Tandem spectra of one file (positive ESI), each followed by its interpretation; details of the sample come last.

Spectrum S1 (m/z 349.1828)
strong (>30%): 349.1834 [C14H30NaO8+ precursor]
medium (5-30%): 145.1012 [C11H13+] 206.1291 [C13H18O2+•]
weak (<5%): 285.0931 195.8830 339.7696 64.9063
Annotation: C14H30O8, seen as [M+Na]+; assigned to heptaethylene glycol, OCCOCCOCCOCCOCCOCCOCCO. Class: Organooxygen compounds. Another ion of the same compound would help confirm this. It comes off at 9.0 min.

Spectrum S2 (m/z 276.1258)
strong (>30%): 259.0997 [C12H19O4S+] 163.0753 [C10H11O2+] 181.0857 [C10H13O3+]
medium (5-30%): 135.0804 [C9H11O+] 199.0965 [C10H15O4+] 171.0473 [C8H11O2S+] 276.1248 [C12H22NO4S+ precursor] 213.0579 [C10H13O3S+] 241.0890 [C12H17O3S+] 185.0632 [C9H13O2S+] 117.0697 [C9H9+] 153.0908 [C9H13O2+] 231.0684 [C10H15O4S+] 93.0697 [C7H9+] 199.0786 [C10H15O2S+] 153.0369
weak (<5%): 113.0596 121.0647 61.0109 91.0542 119.0856
Annotation: Likely formula C12H18O4S ([M+NH4]+, ion C12H22NO4S+). It comes off at 9.2 min.

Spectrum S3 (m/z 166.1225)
strong (>30%): 166.1226 [C10H16NO+ precursor] 148.1120 [C10H14N+]
medium (5-30%): 96.0443 [C5H6NO+] 109.0284 122.0236 120.0808 [C8H10N+]
weak (<5%): 138.0547 71.0856 [C5H11+] 133.0885 117.0697 148.0851 127.0387 142.9668 120.0888 124.0391
Annotation: Ion formula C10H16NO+; adduct and structure open. It comes off at 9.1 min.

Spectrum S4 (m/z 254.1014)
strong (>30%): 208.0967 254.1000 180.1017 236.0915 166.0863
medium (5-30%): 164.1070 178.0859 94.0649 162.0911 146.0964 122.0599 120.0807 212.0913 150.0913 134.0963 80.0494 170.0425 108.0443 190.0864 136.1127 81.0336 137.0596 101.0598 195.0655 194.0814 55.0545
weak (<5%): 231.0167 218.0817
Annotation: Unknown. It comes off at 9.2 min.

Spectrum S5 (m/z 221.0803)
strong (>30%): 89.0597 [C4H9O2+] 133.0859
medium (5-30%): 163.0388 [C9H7O3+] 175.0750 [C11H11O2+] 161.0603 [C10H9O2+] 139.0024
weak (<5%): 203.0701 [C12H11O3+] 203.1054 161.0952 107.0703 175.1118 203.0536 179.0700 87.0441 161.1330 193.0846
Annotation: Ion formula C12H13O4+; adduct and structure open. It comes off at 9.1 min.

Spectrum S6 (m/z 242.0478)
strong (>30%): 182.0269 [C8H8NO2S+]
medium (5-30%): 154.0321 [C7H8NOS+] 224.0373 [C10H10NO3S+] 162.0550 [C9H8NO2+] 196.0426 [C9H10NO2S+]
weak (<5%): 242.0474 [C10H12NO4S+ precursor]
Annotation: Ion formula C10H12NO4S+; adduct and structure open. It comes off at 8.9 min.

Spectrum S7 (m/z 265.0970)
strong (>30%): 265.0959 [C16H13N2O2+ precursor] 162.0549 [C9H8NO2+] 247.0853
medium (5-30%): 132.0444 [C8H6NO+] 190.0499 120.0444 [C7H6NO+] 201.1121 89.0597 134.0600 [C8H8NO+] 137.0963
weak (<5%): 133.0523 119.0854 172.0388 [C10H6NO2+] 237.1004 165.0901 120.0803 133.0856
Annotation: Likely formula C16H12N2O2 ([M+H]+, ion C16H13N2O2+). It comes off at 9.0 min.
Ranked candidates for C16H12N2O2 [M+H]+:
- 2-(3-oxo-1,2-dihydroindol-2-yl)-1,2-dihydroindol-3-one, O=C1c2ccccc2NC1C1Nc2ccccc2C1=O: 11%
- 1-(3-oxo-1,2-dihydroindol-2-yl)-2H-indol-3-one, O=C1CN(C2Nc3ccccc3C2=O)c2ccccc21: 3%
- something else: 86%

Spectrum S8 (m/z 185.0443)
strong (>30%): 185.0446 [C8H9O5+ precursor] 125.0234 [C6H5O3+] 153.0547
medium (5-30%): 126.0913 167.0340 [C8H7O4+] 125.0596 139.0754 154.0625 167.0702 170.0574 85.0284 [C4H5O2+] 121.0285 [C7H5O2+] 139.0396 [C7H7O3+] 121.0648 97.0650 [C6H9O+]
weak (<5%): 86.0964 125.1075 111.0441 [C6H7O2+] 167.1063 149.0598 93.0699 143.1177 123.0804 157.1339 83.0856 166.0867 95.0855 79.0544 [C6H7+]
Annotation: Ion formula C8H9O5+; adduct and structure open. It comes off at 9.1 min.

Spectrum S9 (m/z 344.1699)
strong (>30%): 344.1699 [C16H26NO7+ precursor] 144.0655 [C6H10NO3+] 298.1646 [C15H24NO5+]
medium (5-30%): 88.0392 [C3H6NO2+] 262.1431 [C15H20NO3+] 326.1599 [C16H24NO6+] 280.1544 [C15H22NO4+] 157.0495 [C7H9O4+]
weak (<5%): 221.1168 [C13H17O3+] 239.1281 [C13H19O4+] 216.1385 [C14H18NO+] 168.1006 257.1374 [C13H21O5+] 244.1326 277.1068 123.0801
Annotation: Ion formula C16H26NO7+; adduct and structure open. It comes off at 9.2 min.

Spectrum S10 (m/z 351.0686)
strong (>30%): 175.0363 [C8H8NaO3+] 351.0683 [C14H16NaO9+ precursor] 199.0213 [C6H8NaO6+]
medium (5-30%): 177.0545 [C10H9O3+] 181.0104 [C6H6NaO5+]
weak (<5%): 127.0387 [C6H7O3+] 135.0799 216.8636
Annotation: Likely formula C14H16O9 ([M+Na]+, ion C14H16NaO9+). It comes off at 9.1 min.
Ranked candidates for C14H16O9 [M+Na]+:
- O=C(O)Cc1cccc(OC2OC(C(=O)O)C(O)C(O)C2O)c1: 5%
- CC(=O)c1ccc(OC2OC(C(=O)O)C(O)C(O)C2O)cc1O: 5%
- O=C(O)Cc1ccc(OC2OC(C(=O)O)C(O)C(O)C2O)cc1: 4%
- something else: 86%

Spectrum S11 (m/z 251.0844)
strong (>30%): 234.0581 [C12H12NO2S+]
medium (5-30%): 216.0477 [C12H10NOS+] 219.0347 [C11H9NO2S+•] 87.0440 [C4H7O2+] 192.0475 [C10H10NOS+] 89.0597 58.0654 [C3H8N+]
weak (<5%): 157.0755 131.0707 251.0873 [C12H15N2O2S+ precursor] 176.0702 205.1222 174.0375 140.0702 169.0524 233.1166 188.0531 215.1064 187.1113
Annotation: Ion formula C12H15N2O2S+; adduct and structure open. It comes off at 9.2 min.
Ranked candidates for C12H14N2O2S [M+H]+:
- 2-amino-3-(5-methylsulfanyl-1H-indol-3-yl)propanoic acid, CSc1ccc2[nH]cc(CC(N)C(=O)O)c2c1: 12%
- something else: 88%

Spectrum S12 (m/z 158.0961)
strong (>30%): 158.0963 [C11H12N+ precursor]
medium (5-30%): 143.0730 [C10H9N+•] 130.0651 [C9H8N+]
weak (<5%): 125.0024 131.0685 86.0963 95.0854 106.9919 97.0075 117.0574 117.0697 [C9H9+] 131.0851 [C10H11+] 140.1071 112.0761 141.0907
Annotation: Ion formula C11H12N+; adduct and structure open. It comes off at 9.2 min.

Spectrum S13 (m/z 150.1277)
strong (>30%): 91.0542 [C7H7+] 119.0855 [C9H11+]
medium (5-30%): 150.1277 [C10H16N+ precursor]
weak (<5%): 132.0443
Annotation: Ion formula C10H16N+; adduct and structure open. It comes off at 9.0 min.

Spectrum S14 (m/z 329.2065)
strong (>30%): 329.2068 [C16H29N2O5+ precursor] 168.1019 [C9H14NO2+]
medium (5-30%): 186.1124 [C9H16NO3+] 270.1333 [C13H20NO5+] 162.1124 [C7H16NO3+]
weak (<5%): 60.0810 [C3H10N+] 86.0962 85.0284 144.1019 153.0905
Annotation: Best ion formula, uncertain: C16H29N2O5+. It comes off at 8.9 min.
Ranked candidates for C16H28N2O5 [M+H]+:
- C[N+](C)(C)CC(CC(=O)[O-])OC(=O)CCC(=O)N1CCCCC1 (in silico): 14%
- something else: 86%

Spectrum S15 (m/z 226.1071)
strong (>30%): 130.0499 [C5H8NO3+] 226.1072 [C11H16NO4+ precursor]
medium (5-30%): 69.0700 [C5H9+] 97.0648 [C6H9O+] 84.0444 [C4H6NO+]
Annotation: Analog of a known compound (CCCC=CC(=O)NC(CCC(N)=O)C(=O)O); mass difference -17.0265, -H3N. (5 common, 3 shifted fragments) That gives C11H16NO4+. Treat the relationship as a lead only. It comes off at 9.2 min.

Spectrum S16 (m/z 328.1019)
strong (>30%): 152.0706 [C8H10NO2+]
medium (5-30%): 89.0597 [C4H9O2+] 133.0858 [C6H13O3+] 90.0630 134.0892
weak (<5%): 85.0283 [C4H5O2+] 328.1034 [C14H18NO8+ precursor] 178.1156 177.1120
Annotation: Best formula C14H17NO8 as [M+H]+; not identified further. It comes off at 9.0 min.

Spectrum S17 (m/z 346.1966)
strong (>30%): 201.1233 [C9H17N2O3+]
medium (5-30%): 86.0964 [C5H12N+] 229.1186 [C10H17N2O4+] 170.0811 [C8H12NO3+] 169.0968 [C8H13N2O2+] 72.0807 [C4H10N+] 141.1022 [C7H13N2O+]
weak (<5%): 155.1179 [C8H15N2O+] 153.0659 187.1083 229.0646 118.0861 254.7693
Annotation: Likely formula C15H27N3O6 ([M+H]+, ion C15H28N3O6+). It comes off at 9.1 min.
Ranked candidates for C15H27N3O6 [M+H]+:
- Leu-Asp-Val, CC(C)CC(N)C(=O)NC(CC(=O)O)C(=O)NC(C(=O)O)C(C)C: 14%
- Asp-Leu-Val, CC(C)CC(NC(=O)C(N)CC(=O)O)C(=O)NC(C(=O)O)C(C)C: 13%
- Asp-Ile-Val, CCC(C)C(NC(=O)C(N)CC(=O)O)C(=O)NC(C(=O)O)C(C)C: 8%
- Ile-Asp-Val, CCC(C)C(N)C(=O)NC(CC(=O)O)C(=O)NC(C(=O)O)C(C)C: 5%
- something else: 60%

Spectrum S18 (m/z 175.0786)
strong (>30%): 69.0699 [C5H9+]
medium (5-30%): 61.0108 [C2H5S+] 115.0752 [C6H11O2+] 97.0647 [C6H9O+] 73.0648 [C4H9O+]
weak (<5%): 87.0262 [C4H7S+] 175.0779 [C8H15O2S+ precursor] 107.0490 [C7H7O+]
Annotation: Ion formula C8H15O2S+; adduct and structure open. It comes off at 8.9 min.

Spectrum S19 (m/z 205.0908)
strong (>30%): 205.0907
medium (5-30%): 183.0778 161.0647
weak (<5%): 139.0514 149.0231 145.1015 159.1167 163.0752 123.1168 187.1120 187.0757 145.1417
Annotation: No confident match or formula. It comes off at 9.1 min.

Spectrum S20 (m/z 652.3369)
strong (>30%): 89.0596 [C4H9O2+] 133.0859 [C6H13O3+] 459.2795 [C20H43O11+] 177.1120 [C8H17O4+]
medium (5-30%): 87.0440 [C4H7O2+] 221.1382 [C10H21O5+]
weak (<5%): 131.0701 [C6H11O3+] 283.1755 415.2531 371.2270 327.2027 107.0702 51.0308 239.1484 265.1640 175.0962
Annotation: Likely formula C26H50O17 ([M+NH4]+, ion C26H54NO17+). It comes off at 9.1 min.
Ranked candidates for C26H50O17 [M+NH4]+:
- O=C(O)C1OC(OCCOCCOCCOCCOCCOCCOCCOCCOCCOCCO)C(O)C(O)C1O (in silico): 15%
- something else: 85%

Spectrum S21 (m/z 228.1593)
strong (>30%): 210.1487 [C12H20NO2+] 228.1590 [C12H22NO3+ precursor] 192.1382 [C12H18NO+] 153.1109
medium (5-30%): 198.1488 [C11H20NO2+] 94.0651 [C6H8N+] 180.1382 [C11H18NO+] 175.1118 [C12H15O+] 82.0650 [C5H8N+] 147.1168 [C11H15+] 133.1012 [C10H13+] 164.1433 [C11H18N+]
weak (<5%): 56.0502 [C3H6N+] 157.1007 [C12H13+] 95.0490 135.1168 91.0541 175.0967 93.0699 174.1276 182.1538 67.0543 81.0700 79.0541 105.0699 83.0854 119.0854 149.0956
Annotation: Ion formula C12H22NO3+; adduct and structure open. It comes off at 8.9 min.

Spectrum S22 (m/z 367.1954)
strong (>30%): 103.0389 [C4H7O3+] 89.0596 [C4H9O2+] 133.0859 [C6H13O3+] 87.0440 [C4H7O2+]
medium (5-30%): 131.0703 [C6H11O3+] 147.0652 [C6H11O4+] 175.0965 [C8H15O4+] 177.1122 [C8H17O4+] 59.0494 [C3H7O+] 103.0752 [C5H11O2+]
weak (<5%): 191.0912 [C8H15O5+] 163.0965 121.0860 107.0704
Annotation: Likely formula C16H30O9 ([M+H]+, ion C16H31O9+). It comes off at 9.2 min.
Ranked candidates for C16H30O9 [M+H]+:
- O=C1COCCOCCOCCOCCOCCOCCOCCO1 (in silico): 17%
- something else: 83%

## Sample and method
Organism or sample type: Homo sapiens
Method: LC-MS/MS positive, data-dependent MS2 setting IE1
Treatment: nonsmokers
Material: urine
Dataset: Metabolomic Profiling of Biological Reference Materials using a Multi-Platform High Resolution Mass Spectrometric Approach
